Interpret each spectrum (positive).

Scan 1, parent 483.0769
strong (>30%): 81.0341 [C5H5O+] 109.0287 [C6H5O2+] 221.0080 249.0395 [C12H9O6+] 275.0187 [C13H7O7+] 277.0341 [C13H9O7+] 321.0239 [C14H9O9+] 339.0345 [C14H11O10+] 483.0769 [precursor]
medium (5-30%): 69.0341 [C4H5O+] 85.0290 [C4H5O2+] 97.0287 [C5H5O2+] 127.0392 203.0340 [C11H7O4+] 221.0412 231.0286 [C12H7O5+] 247.0238 [C12H7O6+] 259.0239 [C13H7O6+] 265.0331 [C12H9O7+] 293.0291 [C13H9O8+] 303.0133 465.0684 [C20H17O13+ (loss of H2O)]
Call: Ion formula C20H19O14+; adduct and structure open. RT 3.7 min.

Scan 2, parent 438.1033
strong (>30%): 268.0815 [C12H14NO6+]
medium (5-30%): 106.0291 [C6H4NO+] 124.0394 [C6H6NO2+] 153.0183 [C7H5O4+] 250.0711 [C12H12NO5+] 420.0913 [C19H18NO10+ (loss of H2O)] 438.1030 [precursor]
weak (<5%): 109.0289 127.0393
Call: Ion formula C19H20NO11+; adduct and structure open. RT 3.8 min.

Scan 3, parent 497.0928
strong (>30%): 81.0341 [C5H5O+] 109.0288 [C6H5O2+] 221.0082 275.0193 [C13H7O7+] 497.0930 [precursor]
medium (5-30%): 69.0342 [C4H5O+] 99.0446 [C5H7O2+] 127.0392 153.0184 [C7H5O4+] 199.0599 [C9H11O5+] 235.0230 [C11H7O6+] 247.0243 [C12H7O6+] 253.0349 [C11H9O7+] 277.0332 [C13H9O7+] 293.0286 [C13H9O8+] 303.0143 307.0451 [C14H11O8+] 321.0225 335.0386 [C15H11O9+] 353.0507 [C15H13O10+] 419.0623 [C19H15O11+ (loss of C2H6O3)] 465.0688 [C20H17O13+ (loss of CH4O)]
Call: Ion formula C21H21O14+; adduct and structure open. RT 3.6 min.

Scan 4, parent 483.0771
strong (>30%): 81.0341 [C5H5O+] 109.0287 [C6H5O2+] 221.0080 277.0343 [C13H9O7+] 321.0238 [C14H9O9+] 339.0350 [C14H11O10+] 483.0776 [precursor]
medium (5-30%): 69.0342 [C4H5O+] 85.0291 [C4H5O2+] 99.0447 [C5H7O2+] 127.0391 203.0343 [C11H7O4+] 231.0292 [C12H7O5+] 247.0234 [C12H7O6+] 249.0402 [C12H9O6+] 259.0247 [C13H7O6+] 265.0355 [C12H9O7+] 275.0189 [C13H7O7+] 293.0298 [C13H9O8+] 303.0128 465.0681 [C20H17O13+ (loss of H2O)]
weak (<5%): 145.0497 [C6H9O4+]
Call: Ion formula C20H19O14+; adduct and structure open. RT 3.7 min.

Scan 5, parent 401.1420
strong (>30%): 221.0784 [C10H14NaO4+] 239.0889 [C10H16NaO5+] 401.1417 [precursor]
medium (5-30%): 193.0836 [C9H14NaO3+] 339.1414 [C15H24NaO7+ (loss of CH2O3)] 355.1364 [C15H24NaO8+ (loss of CH2O2)] 383.1313 [C16H24NaO9+ (loss of H2O)]
weak (<5%): 177.0885 [C9H14NaO2+] 185.0421 [C6H10NaO5+]
Call: C16H26NaO10+; most likely C16H26O10 as [M+Na]+. No structure assigned. RT 3.8 min.

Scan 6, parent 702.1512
strong (>30%): 275.0185 [C13H7O7+] 307.0450 [C14H11O8+] 353.0506 [C15H13O10+] 515.1043 [C21H23O15+]
medium (5-30%): 119.1515 217.2372 221.0073 247.0241 [C12H7O6+] 249.0402 [C12H9O6+] 253.0347 [C11H9O7+] 293.0293 [C13H9O8+] 321.0266 335.0404 [C15H11O9+] 371.0621 [C15H15O11+] 497.0949 [C21H21O14+]
Call: Ion formula C28H32NO20+; adduct and structure open. RT 3.7 min.

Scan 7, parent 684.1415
strong (>30%): 277.0347 [C13H9O7+] 497.0923 [C21H21O14+]
medium (5-30%): 69.0343 [C4H5O+] 102.0832 109.0289 [C6H5O2+] 127.0389 156.8459 169.0857 [C9H13O3+] 199.0605 [C9H11O5+] 221.0081 275.0190 [C13H7O7+] 303.0135 321.0220 335.0392 [C15H11O9+] 353.0502 [C15H13O10+] 419.0599 [C19H15O11+] 423.3903 447.0569 [C20H15O12+] 450.9342 465.0662 [C20H17O13+] 479.0828 [C21H19O13+]
Call: C28H30NO19+; most likely C28H26O19 as [M+NH4]+. No structure assigned. RT 3.7 min.

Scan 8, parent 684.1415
strong (>30%): 277.0344 [C13H9O7+] 497.0933 [C21H21O14+]
medium (5-30%): 64.0896 127.0388 145.1684 179.0113 199.0602 [C9H11O5+] 221.0090 231.9927 [C3H6NO11+] 235.0230 [C11H7O6+] 275.0180 [C13H7O7+] 303.0157 307.0451 [C14H11O8+] 321.0257 [C14H9O9+] 335.0408 [C15H11O9+] 353.0511 [C15H13O10+] 438.0370 [C10H16NO18+] 447.0574 [C20H15O12+] 465.0667 [C20H17O13+] 476.4804 479.0814 [C21H19O13+] 503.5611
Call: C28H30NO19+; most likely C28H26O19 as [M+NH4]+. No structure assigned. RT 3.6 min.

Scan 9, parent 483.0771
strong (>30%): 81.0341 [C5H5O+] 109.0288 [C6H5O2+] 221.0082 275.0184 [C13H7O7+] 277.0343 [C13H9O7+] 321.0240 [C14H9O9+] 339.0346 [C14H11O10+] 483.0784 [precursor]
medium (5-30%): 69.0342 [C4H5O+] 85.0293 [C4H5O2+] 97.0292 [C5H5O2+] 99.0448 [C5H7O2+] 127.0392 203.0344 [C11H7O4+] 221.0451 [C11H9O5+] 231.0289 [C12H7O5+] 247.0244 [C12H7O6+] 249.0391 [C12H9O6+] 259.0252 [C13H7O6+] 293.0296 [C13H9O8+] 303.0133 465.0654 [C20H17O13+ (loss of H2O)]
Call: Ion formula C20H19O14+; adduct and structure open. RT 3.8 min.

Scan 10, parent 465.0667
strong (>30%): 277.0343 [C13H9O7+] 303.0139
medium (5-30%): 69.0341 [C4H5O+] 127.0391 465.0650 [precursor]
weak (<5%): 81.0340 [C5H5O+] 85.0290 [C4H5O2+] 221.0082 259.0236 321.0239 [C14H9O9+]
Call: Ion formula C20H17O13+; adduct and structure open. RT 3.7 min.

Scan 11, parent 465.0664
strong (>30%): 277.0341 [C13H9O7+]
medium (5-30%): 69.0342 [C4H5O+] 85.0289 [C4H5O2+] 127.0391 221.0083 259.0241 [C13H7O6+] 303.0135 321.0244 [C14H9O9+] 465.0672 [precursor]
weak (<5%): 81.0341 [C5H5O+] 99.0445 [C5H7O2+] 109.0288 275.0191 293.0298
Call: Ion formula C20H17O13+; adduct and structure open. RT 3.6 min.

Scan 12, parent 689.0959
strong (>30%): 519.0749
medium (5-30%): 487.0477 [C20H16NaO13+] 497.0928
weak (<5%): 375.0338 689.0945 [precursor]
Call: C28H26NaO19+; most likely C28H26O19 as [M+Na]+. No structure assigned. Another ion of the same compound would help confirm this. RT 3.8 min.

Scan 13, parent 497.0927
strong (>30%): 109.0287 [C6H5O2+] 221.0082 275.0186 [C13H7O7+] 497.0927 [precursor]
medium (5-30%): 69.0342 [C4H5O+] 81.0341 [C5H5O+] 85.0290 [C4H5O2+] 127.0391 235.0235 [C11H7O6+] 247.0248 [C12H7O6+] 253.0340 [C11H9O7+] 277.0340 [C13H9O7+] 289.0349 [C14H9O7+] 293.0298 [C13H9O8+] 303.0137 307.0453 [C14H11O8+] 321.0229 [C14H9O9+] 335.0396 [C15H11O9+] 353.0491 [C15H13O10+] 419.0612 [C19H15O11+ (loss of C2H6O3)] 479.0818 [C21H19O13+ (loss of H2O)]
weak (<5%): 199.0598 [C9H11O5+]
Call: Ion formula C21H21O14+; adduct and structure open. RT 3.7 min.

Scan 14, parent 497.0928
strong (>30%): 109.0287 [C6H5O2+] 221.0079 275.0185 [C13H7O7+] 497.0923 [precursor]
medium (5-30%): 69.0342 [C4H5O+] 81.0342 [C5H5O+] 85.0291 [C4H5O2+] 99.0446 [C5H7O2+] 127.0394 153.0180 [C7H5O4+] 235.0238 [C11H7O6+] 247.0240 [C12H7O6+] 277.0336 [C13H9O7+] 289.0346 [C14H9O7+] 293.0287 [C13H9O8+] 303.0133 307.0453 [C14H11O8+] 321.0255 [C14H9O9+] 335.0400 [C15H11O9+] 353.0508 [C15H13O10+] 419.0624 [C19H15O11+ (loss of C2H6O3)] 465.0665 [C20H17O13+ (loss of CH4O)]
Call: Ion formula C21H21O14+; adduct and structure open. RT 3.7 min.

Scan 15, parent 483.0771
strong (>30%): 81.0341 [C5H5O+] 109.0288 [C6H5O2+] 221.0083 275.0184 [C13H7O7+] 277.0341 [C13H9O7+] 321.0240 [C14H9O9+] 339.0345 [C14H11O10+] 483.0775 [precursor]
medium (5-30%): 69.0342 [C4H5O+] 85.0289 [C4H5O2+] 99.0445 [C5H7O2+] 127.0392 203.0334 [C11H7O4+] 221.0441 [C11H9O5+] 231.0291 [C12H7O5+] 247.0240 [C12H7O6+] 249.0395 [C12H9O6+] 259.0240 [C13H7O6+] 293.0287 [C13H9O8+] 303.0131 465.0649 [C20H17O13+ (loss of H2O)]
weak (<5%): 239.0183 [C10H7O7+]
Call: Ion formula C20H19O14+; adduct and structure open. RT 3.7 min.

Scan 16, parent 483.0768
strong (>30%): 81.0341 [C5H5O+] 109.0287 [C6H5O2+] 221.0081 275.0180 [C13H7O7+] 277.0340 [C13H9O7+] 321.0241 [C14H9O9+] 339.0343 [C14H11O10+] 483.0768 [precursor]
medium (5-30%): 69.0342 [C4H5O+] 85.0288 [C4H5O2+] 99.0446 [C5H7O2+] 127.0390 193.0141 [C9H5O5+] 203.0342 [C11H7O4+] 221.0418 231.0285 [C12H7O5+] 247.0237 [C12H7O6+] 249.0397 [C12H9O6+] 259.0242 [C13H7O6+] 293.0291 [C13H9O8+] 303.0132 465.0655 [C20H17O13+ (loss of H2O)]
Call: Ion formula C20H19O14+; adduct and structure open. RT 3.7 min.

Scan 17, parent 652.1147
strong (>30%): 277.0341 [C13H9O7+]
medium (5-30%): 127.0391 303.0133 465.0665 [C20H17O13+]
weak (<5%): 85.0290 [C4H5O2+] 321.0240 [C14H9O9+] 363.0342 [C16H11O10+]
Call: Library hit: Corilagin; C27H22O18; [M+NH4]+; O=C(OC1OC2COC(=O)c3cc(O)c(O)c(O)c3-c3c(cc(O)c(O)c3O)C(=O)OC(C2O)C1O)c1cc(O)c(O)c(O)c1. Stereochemistry is not determined. RT 3.7 min.

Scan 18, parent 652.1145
strong (>30%): 277.0343 [C13H9O7+]
medium (5-30%): 127.0392 303.0136 465.0669 [C20H17O13+]
weak (<5%): 85.0290 [C4H5O2+] 321.0244 [C14H9O9+]
Call: Neutral formula C27H22O18 ([M+NH4]+); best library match Corilagin, SMILES O=C(OC1OC2COC(=O)c3cc(O)c(O)c(O)c3-c3c(cc(O)c(O)c3O)C(=O)OC(C2O)C1O)c1cc(O)c(O)c(O)c1. Stereochemistry is not determined. RT 3.6 min.

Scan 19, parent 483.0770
strong (>30%): 81.0341 [C5H5O+] 109.0287 [C6H5O2+] 221.0081 275.0184 [C13H7O7+] 277.0342 [C13H9O7+] 321.0237 [C14H9O9+] 339.0349 [C14H11O10+] 483.0772 [precursor]
medium (5-30%): 69.0341 [C4H5O+] 85.0291 [C4H5O2+] 97.0290 [C5H5O2+] 99.0444 [C5H7O2+] 127.0390 203.0337 [C11H7O4+] 221.0441 [C11H9O5+] 231.0298 [C12H7O5+] 247.0232 [C12H7O6+] 249.0391 [C12H9O6+] 259.0240 [C13H7O6+] 293.0290 [C13H9O8+] 303.0132 465.0671 [C20H17O13+ (loss of H2O)]
Call: Ion formula C20H19O14+; adduct and structure open. RT 3.7 min.

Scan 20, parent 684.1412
strong (>30%): 497.0929 [C21H21O14+]
medium (5-30%): 81.0341 [C5H5O+] 109.0287 [C6H5O2+] 127.0391 221.0076 235.0235 [C11H7O6+] 275.0193 [C13H7O7+] 277.0345 [C13H9O7+] 303.0132 321.0247 [C14H9O9+] 335.0381 353.0503 [C15H13O10+] 419.0620 [C19H15O11+] 447.0556 [C20H15O12+] 465.0664 [C20H17O13+] 479.0836 [C21H19O13+]
weak (<5%): 199.0597 289.0324 293.0284 [C13H9O8+] 307.0444
Call: C28H30NO19+; most likely C28H26O19 as [M+NH4]+. No structure assigned. RT 3.7 min.

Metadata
Species: Cunonia capensis
Acquired on: Orbitrap Fusion
Setting: botanical garden, adult live plants
Material: leaf
Title: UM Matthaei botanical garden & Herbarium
